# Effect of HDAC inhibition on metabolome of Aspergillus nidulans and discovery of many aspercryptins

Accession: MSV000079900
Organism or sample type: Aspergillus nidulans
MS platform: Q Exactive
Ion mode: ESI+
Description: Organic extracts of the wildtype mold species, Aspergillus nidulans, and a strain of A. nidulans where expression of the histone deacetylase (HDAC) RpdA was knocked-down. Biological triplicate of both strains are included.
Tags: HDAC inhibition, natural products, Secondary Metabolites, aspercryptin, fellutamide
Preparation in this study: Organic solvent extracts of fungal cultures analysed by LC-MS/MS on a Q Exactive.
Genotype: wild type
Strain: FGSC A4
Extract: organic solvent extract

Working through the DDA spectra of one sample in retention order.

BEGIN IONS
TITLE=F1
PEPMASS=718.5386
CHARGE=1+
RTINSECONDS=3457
81.0705 5 C6H9+
83.0861 6 C6H11+
95.0860 7 C7H11+
97.1017 3
109.1015 5 C8H13+
239.2369 6 C16H31O+
265.2526 6 C18H33O+
576.5066 16
577.5182 100
578.5221 13
END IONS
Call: PE 34:1, C39H76NO8P, [M+H]+; phosphatidylethanolamine by its class-specific fragments.

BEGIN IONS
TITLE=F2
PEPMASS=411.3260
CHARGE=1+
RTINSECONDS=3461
69.0706 92 C5H9+
81.0705 16 C6H9+
83.0861 41 C6H11+
125.1327 25 C9H17+
269.1899 26 C19H25O+
283.2419 25 C21H31+
365.3205 17 C27H41+
375.3045 19 C28H39+
393.3150 67 C28H41O+
411.3257 100 C28H43O2+ precursor
END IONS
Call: Composition C28H43O2+; not identified further.

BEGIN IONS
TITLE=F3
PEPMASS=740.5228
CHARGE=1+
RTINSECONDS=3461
67.0550 5 C5H7+
81.0705 10 C6H9+
95.0860 8 C7H11+
109.1015 6 C8H13+
123.1171 5 C9H15+
164.0083 4
263.2368 11 C18H31O+
337.2738 4 C21H37O3+
599.5031 100 C39H67O4+
600.5067 12
END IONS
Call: [M+H]+ of PE 36:4, C41H74NO8P (rule-based lipid annotation). Only the total of carbons and double bonds is known.

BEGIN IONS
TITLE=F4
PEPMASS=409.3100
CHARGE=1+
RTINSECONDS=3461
69.0706 49 C5H9+
83.0861 38 C6H11+
191.1065 25 C12H15O2+
267.1743 18 C19H23O+
285.1848 17 C19H25O2+
323.1277 22
381.3150 18 C27H41O+
391.1904 21
391.2993 38 C28H39O+
409.3095 100 C28H41O2+ precursor
END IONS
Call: Composition C28H41O2+; not identified further. Likely class: Steroids and steroid derivatives.

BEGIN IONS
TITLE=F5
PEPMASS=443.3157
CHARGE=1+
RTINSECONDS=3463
69.0706 100 C5H9+
83.0861 44 C6H11+
125.1326 32 C9H17+
165.1274 31 C11H17O+
281.1535 26
283.1692 46 C19H23O2+
283.2419 35 C21H31+
407.2939 42 C28H39O2+
425.3048 51 C28H41O3+
443.3150 28 C28H43O4+ precursor
END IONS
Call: Composition C28H43O4+; not identified further.

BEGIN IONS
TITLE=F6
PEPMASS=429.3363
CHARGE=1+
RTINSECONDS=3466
69.0706 100 C5H9+
83.0861 43 C6H11+
125.1327 32 C9H17+
213.1638 15 C16H21+
241.1951 18 C18H25+
269.1899 17 C19H25O+
283.2419 26 C21H31+
365.3201 22 C27H41+
393.3150 32 C28H41O+
411.3257 33 C28H43O2+
END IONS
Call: Composition C28H45O3+; not identified further.

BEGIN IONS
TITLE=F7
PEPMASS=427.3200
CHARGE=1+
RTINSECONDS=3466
69.0706 75 C5H9+
81.0705 61 C6H9+
83.0861 37 C6H11+
125.1327 23 C9H17+
159.1169 29 C12H15+
177.1275 32 C12H17O+
189.0910 27 C12H13O2+
285.1849 65 C19H25O2+
409.3101 100 C28H41O2+
427.3208 66 C28H43O3+ precursor
END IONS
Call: Composition C28H43O3+; not identified further. Likely class: Steroids and steroid derivatives.

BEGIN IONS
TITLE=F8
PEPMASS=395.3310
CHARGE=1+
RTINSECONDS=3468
57.0707 12 C4H9+
69.0706 100 C5H9+
83.0862 40 C6H11+
125.1327 28 C9H17+
251.1795 23 C19H23+
253.1951 16 C19H25+
269.1900 13 C19H25O+
293.2263 14 C22H29+
377.3206 25 C28H41+
395.3305 37 C28H43O+ precursor
END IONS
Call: Composition C28H43O+; not identified further. Likely class: Steroids and steroid derivatives.

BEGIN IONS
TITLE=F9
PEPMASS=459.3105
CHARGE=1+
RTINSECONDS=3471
69.0706 37 C5H9+
83.0861 18 C6H11+
125.1326 18 C9H17+
149.1324 22 C11H17+
191.1066 19 C12H15O2+
219.2107 11 C16H27+
299.1638 12 C19H23O3+
315.2316 100 C21H31O2+
316.2350 18
325.3097 21
END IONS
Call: Composition C28H43O5+; not identified further. Likely class: Prenol lipids.

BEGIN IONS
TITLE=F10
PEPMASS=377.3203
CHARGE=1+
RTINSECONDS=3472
57.0707 14 C4H9+
69.0706 100 C5H9+
83.0861 43 C6H11+
125.1327 24 C9H17+
183.1170 17 C14H15+
251.1794 42 C19H23+
252.1872 19 C19H24+•
253.1950 30 C19H25+
293.2262 24 C22H29+
377.3202 99 C28H41+ precursor
END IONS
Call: Composition C28H41+; not identified further. Likely class: Steroids and steroid derivatives.

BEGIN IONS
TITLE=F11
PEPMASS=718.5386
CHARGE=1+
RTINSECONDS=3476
81.0705 6 C6H9+
83.0861 5 C6H11+
95.0860 7 C7H11+
97.1016 3
109.1015 5 C8H13+
239.2368 6 C16H31O+
265.2526 7 C18H33O+
576.5065 18
577.5181 100
578.5221 11
END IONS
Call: Lipid: PE 34:1 (C39H76NO8P, [M+H]+). Only the total of carbons and double bonds is known.

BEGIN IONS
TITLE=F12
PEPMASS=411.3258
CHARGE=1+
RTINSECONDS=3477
69.0706 88 C5H9+
83.0862 39 C6H11+
125.1327 24 C9H17+
147.1169 16 C11H15+
269.1900 19 C19H25O+
283.2421 25 C21H31+
365.3203 18 C27H41+
383.3309 15 C27H43O+
393.3153 55 C28H41O+
411.3259 100 C28H43O2+ precursor
END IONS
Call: Composition C28H43O2+; not identified further.

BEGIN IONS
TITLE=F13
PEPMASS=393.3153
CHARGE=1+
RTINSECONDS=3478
69.0706 36 C5H9+
83.0862 16 C6H11+
123.1171 23 C9H15+
149.0234 12
249.1638 13 C19H21+
251.1794 16 C19H23+
267.1744 16 C19H23O+
269.1900 20 C19H25O+
375.3046 53 C28H39+
393.3150 100 C28H41O+ precursor
END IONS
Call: Composition C28H41O+; not identified further.

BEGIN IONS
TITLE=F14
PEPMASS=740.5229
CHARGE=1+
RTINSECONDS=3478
67.0550 5 C5H7+
81.0705 10 C6H9+
95.0860 8 C7H11+
109.1016 6 C8H13+
123.1171 6 C9H15+
263.2370 11 C18H31O+
309.2788 8 C20H37O2+
337.2736 5 C21H37O3+
599.5032 100 C39H67O4+
600.5067 13
END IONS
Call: PE 36:4, C41H74NO8P, [M+H]+; phosphatidylethanolamine by its class-specific fragments. Sum composition; the individual chains are not resolved.

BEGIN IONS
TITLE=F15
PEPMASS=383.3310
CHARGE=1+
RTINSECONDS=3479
69.0706 100 C5H9+
83.0861 47 C6H11+
125.1327 39 C9H17+
149.1326 31 C11H17+
151.1118 34 C10H15O+
163.1117 48 C11H15O+
239.1793 30 C18H23+
257.1898 43 C18H25O+
365.3202 67 C27H41+
383.3307 89 C27H43O+ precursor
END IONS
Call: Composition C27H43O+; not identified further.

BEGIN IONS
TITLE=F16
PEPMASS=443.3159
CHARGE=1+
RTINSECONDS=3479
69.0706 100 C5H9+
83.0861 46 C6H11+
125.1326 36 C9H17+
187.0753 37 C12H11O2+
281.1535 41
283.1692 74 C19H23O2+
301.1797 26 C19H25O3+
407.2943 65 C28H39O2+
425.3047 67 C28H41O3+
443.3145 26 C28H43O4+ precursor
END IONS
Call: Composition C28H43O4+; not identified further.

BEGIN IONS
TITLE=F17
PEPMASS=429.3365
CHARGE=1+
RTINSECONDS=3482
69.0706 100 C5H9+
83.0862 45 C6H11+
125.1327 31 C9H17+
147.1169 16 C11H15+
241.1951 19 C18H25+
269.1901 17 C19H25O+
283.2420 25 C21H31+
365.3202 21 C27H41+
393.3150 34 C28H41O+
411.3257 36 C28H43O2+
END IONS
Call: Composition C28H45O3+; not identified further.

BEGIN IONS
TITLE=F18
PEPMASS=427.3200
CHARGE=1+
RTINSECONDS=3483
69.0706 100 C5H9+
81.0705 34 C6H9+
83.0862 43 C6H11+
125.1327 28 C9H17+
267.1744 26 C19H23O+
285.1849 56 C19H25O2+
381.3154 15 C27H41O+
391.2993 19 C28H39O+
409.3102 70 C28H41O2+
427.3211 74 C28H43O3+ precursor
END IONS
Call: Composition C28H43O3+; not identified further. Likely class: Steroids and steroid derivatives.

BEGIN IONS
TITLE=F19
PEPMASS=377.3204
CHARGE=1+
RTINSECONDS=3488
57.0708 14 C4H9+
69.0706 98 C5H9+
83.0862 43 C6H11+
125.1327 28 C9H17+
183.1170 18 C14H15+
251.1795 44 C19H23+
252.1873 20 C19H24+•
253.1951 32 C19H25+
293.2263 25 C22H29+
377.3204 100 C28H41+ precursor
END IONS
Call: Composition C28H41+; not identified further. Likely class: Steroids and steroid derivatives.

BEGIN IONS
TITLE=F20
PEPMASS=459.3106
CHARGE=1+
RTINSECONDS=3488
69.0706 38 C5H9+
74.0971 15
83.0862 21 C6H11+
125.1327 19 C9H17+
149.1326 21 C11H17+
191.1067 20 C12H15O2+
315.2319 100 C21H31O2+
325.3100 21
411.2895 26 C27H39O3+
459.3086 12 C28H43O5+ precursor
END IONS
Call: Composition C28H43O5+; not identified further. Likely class: Prenol lipids.
